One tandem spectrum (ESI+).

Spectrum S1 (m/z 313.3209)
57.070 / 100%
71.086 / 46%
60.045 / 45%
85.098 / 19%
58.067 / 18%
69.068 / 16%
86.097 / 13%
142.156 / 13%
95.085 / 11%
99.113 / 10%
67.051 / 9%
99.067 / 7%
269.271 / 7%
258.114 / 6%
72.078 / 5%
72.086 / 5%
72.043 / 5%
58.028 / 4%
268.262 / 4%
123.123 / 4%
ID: Ion C19H41N2O+, likely [M+H]+ of C19H40N2O; structure open. Retention time: 134 s.
Annotated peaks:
  268.262: C17H34NO+
  95.085: C7H11+
  86.097: C5H12N+
  72.043: C3H6NO+
  71.086: C5H11+
  69.068: C5H9+
  60.045: C2H6NO+
  58.028: C2H4NO+
  57.070: C4H9+

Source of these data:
Sample origin: Antarctic bacteria
MS platform: Agilent QTOF
Preparation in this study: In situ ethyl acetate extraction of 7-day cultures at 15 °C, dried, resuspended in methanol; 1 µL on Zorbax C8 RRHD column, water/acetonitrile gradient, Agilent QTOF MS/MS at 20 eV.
Treatment: sodium nitroprusside (SNP)
Medium: YES
Title: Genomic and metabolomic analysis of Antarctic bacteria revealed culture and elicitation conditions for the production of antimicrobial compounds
Keywords: Metabolome, Antarctic, Bacteria
Repository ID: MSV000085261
